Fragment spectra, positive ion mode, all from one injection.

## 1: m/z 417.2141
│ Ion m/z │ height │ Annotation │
│ 70.0649 │ 0.39 │ C4H8N+ │
│ 116.0703 │ 0.20 │ C5H10NO2+ │
│ 120.0805 │ 0.27 │ C8H10N+ │
│ 127.0863 │ 1.00 │ C6H11N2O+ │
│ 128.0898 │ 0.07 │  │
│ 155.0812 │ 0.68 │ C7H11N2O2+ │
│ 156.0842 │ 0.06 │  │
│ 217.1333 │ 0.04 │  │
│ 263.1386 │ 0.15 │ C14H19N2O3+ │
│ 274.1546 │ 0.15 │ C15H20N3O2+ │
│ 302.1497 │ 0.79 │ C16H20N3O3+ │
│ 303.1527 │ 0.14 │  │
│ 417.2128 │ 0.48 │ C21H29N4O5+ (precursor) │
ID: Ion C21H29N4O5+, likely [M+H]+ of C21H28N4O5; structure open. Class: Polypeptides. RT 3.1 min.
Ranked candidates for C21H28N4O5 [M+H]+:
NCC(=O)N1CCCC1C(=O)NC(Cc1ccccc1)C(=O)N1CCCC1C(=O)O (in silico): 21%
none of these: 79%

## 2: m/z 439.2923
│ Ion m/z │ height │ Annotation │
│ 70.0650 │ 0.73 │ C4H8N+ │
│ 71.0683 │ 0.03 │  │
│ 86.0964 │ 0.30 │ C5H12N+ │
│ 98.0602 │ 0.12 │ C5H8NO+ │
│ 116.0707 │ 0.12 │ C5H10NO2+ │
│ 126.0549 │ 0.08 │ C6H8NO2+ │
│ 183.1495 │ 0.43 │  │
│ 184.1528 │ 0.05 │  │
│ 211.1442 │ 0.49 │ C11H19N2O2+ │
│ 212.1479 │ 0.05 │  │
│ 229.1551 │ 0.74 │ C11H21N2O3+ │
│ 230.1587 │ 0.08 │  │
│ 244.1296 │ 0.03 │ C10H18N3O4+ │
│ 324.2288 │ 0.16 │ C17H30N3O3+ │
│ 325.2297 │ 0.03 │  │
│ 326.2079 │ 0.36 │ C16H28N3O4+ │
│ 327.2107 │ 0.06 │  │
│ 439.2919 │ 1.00 │ C22H39N4O5+ (precursor) │
ID: Ion C22H39N4O5+, likely [M+H]+ of C22H38N4O5; structure open. Class: Polypeptides. RT 3.2 min.
Ranked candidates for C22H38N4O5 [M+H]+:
CC(C)CC(N)C(=O)N1CCCC1C(=O)N1CCCC1C(=O)NC(CC(C)C)C(=O)O: 4%
CCC(C)C(NC(=O)C1CCCN1C(=O)C1CCCN1C(=O)C(N)CC(C)C)C(=O)O (in silico): 4%
CCC(C)C(N)C(=O)N1CCCC1C(=O)N1CCCC1C(=O)NC(C(=O)O)C(C)CC (in silico): 3%
CCC(C)C(N)C(=O)N1CCCC1C(=O)N1CCCC1C(=O)NC(CC(C)C)C(=O)O (in silico): 3%
none of these: 86%

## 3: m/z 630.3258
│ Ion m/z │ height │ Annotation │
│ 70.0651 │ 0.30 │ C4H8N+ │
│ 120.0805 │ 0.09 │ C8H10N+ │
│ 129.1023 │ 0.29 │ C6H13N2O+ │
│ 130.0501 │ 0.08 │ C5H8NO3+ │
│ 147.0765 │ 0.39 │ C5H11N2O3+ │
│ 155.0819 │ 0.16 │ C7H11N2O2+ │
│ 186.1241 │ 0.09 │ C8H16N3O2+ │
│ 217.1191 │ 0.07 │ C10H13N6+ │
│ 222.1244 │ 0.07 │ C11H16N3O2+ │
│ 227.1029 │ 0.11 │  │
│ 229.1554 │ 0.08 │ C11H21N2O3+ │
│ 240.1345 │ 0.12 │ C11H18N3O3+ │
│ 244.1294 │ 0.99 │  │
│ 245.1320 │ 0.17 │  │
│ 284.1252 │ 0.11 │ C13H14N7O+ │
│ 302.1504 │ 0.08 │ C16H20N3O3+ │
│ 369.1926 │ 0.10 │ C20H25N4O3+ │
│ 415.2190 │ 0.28 │ C18H31N4O7+ │
│ 416.2228 │ 0.09 │  │
│ 553.3355 │ 0.08 │  │
│ 628.3295 │ 0.16 │  │
│ 630.3262 │ 1.00 │ C30H44N7O8+ (precursor) │
ID: Ion C30H44N7O8+, likely [M+H]+ of C30H43N7O8; structure open. RT 3.2 min.
Ranked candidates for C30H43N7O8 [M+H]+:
NCCCCC(NC(=O)C1CCC(=O)N1)C(=O)NC(Cc1ccccc1)C(=O)N1CCCC1C(=O)NC(CCC(N)=O)C(=O)O (in silico): 21%
none of these: 79%

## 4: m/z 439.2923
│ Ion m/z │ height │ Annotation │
│ 70.0650 │ 0.59 │ C4H8N+ │
│ 71.0682 │ 0.03 │  │
│ 86.0964 │ 0.25 │ C5H12N+ │
│ 98.0600 │ 0.10 │ C5H8NO+ │
│ 116.0705 │ 0.10 │ C5H10NO2+ │
│ 126.0547 │ 0.07 │ C6H8NO2+ │
│ 183.1494 │ 0.42 │  │
│ 184.1528 │ 0.05 │  │
│ 211.1443 │ 0.46 │ C11H19N2O2+ │
│ 212.1478 │ 0.06 │  │
│ 229.1550 │ 0.70 │ C11H21N2O3+ │
│ 230.1580 │ 0.08 │  │
│ 244.1297 │ 0.04 │ C10H18N3O4+ │
│ 324.2286 │ 0.15 │ C17H30N3O3+ │
│ 325.2319 │ 0.03 │  │
│ 326.2076 │ 0.38 │ C16H28N3O4+ │
│ 327.2114 │ 0.06 │  │
│ 439.2917 │ 1.00 │ C22H39N4O5+ (precursor) │
ID: Ion C22H39N4O5+, likely [M+H]+ of C22H38N4O5; structure open. Class: Polypeptides. RT 3.2 min.
Ranked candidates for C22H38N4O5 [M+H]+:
CC(C)CC(N)C(=O)N1CCCC1C(=O)N1CCCC1C(=O)NC(CC(C)C)C(=O)O: 4%
CCC(C)C(NC(=O)C1CCCN1C(=O)C1CCCN1C(=O)C(N)CC(C)C)C(=O)O (in silico): 4%
CCC(C)C(N)C(=O)N1CCCC1C(=O)N1CCCC1C(=O)NC(C(=O)O)C(C)CC (in silico): 3%
CCC(C)C(N)C(=O)N1CCCC1C(=O)N1CCCC1C(=O)NC(CC(C)C)C(=O)O (in silico): 3%
none of these: 86%

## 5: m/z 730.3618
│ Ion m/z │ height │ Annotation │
│ 70.0650 │ 0.39 │ C4H8N+ │
│ 84.0806 │ 0.07 │ C5H10N+ │
│ 129.1025 │ 0.14 │ C6H13N2O+ │
│ 130.0863 │ 0.04 │ C6H12NO2+ │
│ 147.1130 │ 0.19 │ C6H15N2O2+ │
│ 155.0812 │ 0.05 │ C7H11N2O2+ │
│ 167.0809 │ 0.05 │ C8H11N2O2+ │
│ 211.1453 │ 0.04 │  │
│ 217.1338 │ 0.36 │ C13H17N2O+ │
│ 218.1367 │ 0.05 │  │
│ 226.1170 │ 0.03 │  │
│ 226.1549 │ 0.15 │ C11H20N3O2+ │
│ 229.1554 │ 0.06 │ C11H21N2O3+ │
│ 243.0806 │ 0.04 │ C18H11O+ │
│ 244.1294 │ 0.11 │  │
│ 244.1662 │ 0.83 │ C11H22N3O3+ │
│ 245.1291 │ 0.06 │ C14H17N2O2+ │
│ 245.1689 │ 0.09 │  │
│ 340.1339 │ 0.12 │  │
│ 391.2343 │ 0.04 │ C20H31N4O4+ │
│ 553.3339 │ 0.08 │  │
│ 730.3588 │ 1.00 │ C35H52N7O8S+ (precursor) │
ID: Ion C35H52N7O8S+, likely [M+H]+ of C35H51N7O8S; structure open. Class: Carboxylic acids and derivatives. RT 3.2 min.

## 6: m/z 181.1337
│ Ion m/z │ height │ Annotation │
│ 69.0447 │ 0.08 │ C3H5N2+ │
│ 86.0968 │ 0.02 │ C5H12N+ │
│ 95.0607 │ 0.05 │ C5H7N2+ │
│ 96.0683 │ 0.07 │  │
│ 111.0916 │ 0.41 │ C6H11N2+ │
│ 127.1232 │ 0.03 │ C7H15N2+ │
│ 137.1077 │ 0.03 │ C8H13N2+ │
│ 155.1186 │ 0.09 │ C8H15N2O+ │
│ 163.1232 │ 0.03 │ C10H15N2+ │
│ 181.1339 │ 1.00 │ C10H17N2O+ (precursor) │
ID: Ion C10H17N2O+, likely [M+H]+ of C10H16N2O; structure open. RT 3.2 min.
Ranked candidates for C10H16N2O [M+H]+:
2-(2-propan-2-ylimidazol-1-yl)cyclobutan-1-ol, CC(C)c1nccn1C1CCC1O: 12%
none of these: 88%

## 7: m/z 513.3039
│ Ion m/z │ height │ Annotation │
│ 70.0651 │ 0.33 │ C4H8N+ │
│ 72.0806 │ 0.12 │ C4H10N+ │
│ 86.0962 │ 0.10 │ C5H12N+ │
│ 110.0713 │ 0.05 │ C5H8N3+ │
│ 141.0664 │ 0.10 │ C6H9N2O2+ │
│ 158.0926 │ 0.29 │ C6H12N3O2+ │
│ 159.0954 │ 0.04 │  │
│ 183.1494 │ 0.06 │  │
│ 186.0872 │ 0.20 │ C7H12N3O3+ │
│ 215.1379 │ 0.03 │  │
│ 226.1201 │ 0.06 │  │
│ 229.1552 │ 1.00 │ C11H21N2O3+ │
│ 230.1585 │ 0.12 │  │
│ 244.1301 │ 0.04 │  │
│ 257.1612 │ 0.05 │ C11H21N4O3+ │
│ 285.1556 │ 0.34 │ C12H21N4O4+ │
│ 286.1619 │ 0.04 │  │
│ 511.2820 │ 0.04 │  │
│ 513.3013 │ 0.06 │ C23H41N6O7+ (precursor) │
ID: Ion C23H41N6O7+, likely [M+H]+ of C23H40N6O7; structure open. RT 3.2 min.
Ranked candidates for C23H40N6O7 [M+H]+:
CCC(C)C(NC(=O)C1CCCN1C(=O)C(NC(=O)C(C)NC(=O)C(N)CC(N)=O)C(C)C)C(=O)O (in silico): 10%
CC(C)CC(NC(=O)C1CCCN1C(=O)C(NC(=O)C(C)NC(=O)C(N)CC(N)=O)C(C)C)C(=O)O (in silico): 4%
none of these: 86%

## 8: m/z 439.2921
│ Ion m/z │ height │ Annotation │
│ 70.0650 │ 0.68 │ C4H8N+ │
│ 71.0681 │ 0.03 │  │
│ 86.0964 │ 0.26 │ C5H12N+ │
│ 98.0602 │ 0.11 │ C5H8NO+ │
│ 116.0708 │ 0.11 │ C5H10NO2+ │
│ 126.0549 │ 0.07 │ C6H8NO2+ │
│ 183.1494 │ 0.43 │  │
│ 184.1526 │ 0.04 │  │
│ 211.1443 │ 0.46 │ C11H19N2O2+ │
│ 212.1470 │ 0.05 │  │
│ 229.1550 │ 0.68 │ C11H21N2O3+ │
│ 230.1582 │ 0.08 │  │
│ 244.1293 │ 0.04 │ C10H18N3O4+ │
│ 324.2287 │ 0.16 │ C17H30N3O3+ │
│ 325.2322 │ 0.03 │  │
│ 326.2076 │ 0.35 │ C16H28N3O4+ │
│ 327.2115 │ 0.05 │  │
│ 439.2920 │ 1.00 │ C22H39N4O5+ (precursor) │
ID: Ion C22H39N4O5+, likely [M+H]+ of C22H38N4O5; structure open. Class: Polypeptides. RT 3.2 min.
Ranked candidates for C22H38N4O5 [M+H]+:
CC(C)CC(N)C(=O)N1CCCC1C(=O)N1CCCC1C(=O)NC(CC(C)C)C(=O)O: 4%
CCC(C)C(NC(=O)C1CCCN1C(=O)C1CCCN1C(=O)C(N)CC(C)C)C(=O)O (in silico): 4%
CCC(C)C(N)C(=O)N1CCCC1C(=O)N1CCCC1C(=O)NC(C(=O)O)C(C)CC (in silico): 3%
CCC(C)C(N)C(=O)N1CCCC1C(=O)N1CCCC1C(=O)NC(CC(C)C)C(=O)O (in silico): 3%
none of these: 86%

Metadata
Sample origin: Burkholderia
Acquired on: impact
This injection: extract: solid-phase extraction; medium: LB; genotype: wild type; strain: Burkholderia cenocepacia K56-2
Project: Burkholderia trimethoprim LB
Repository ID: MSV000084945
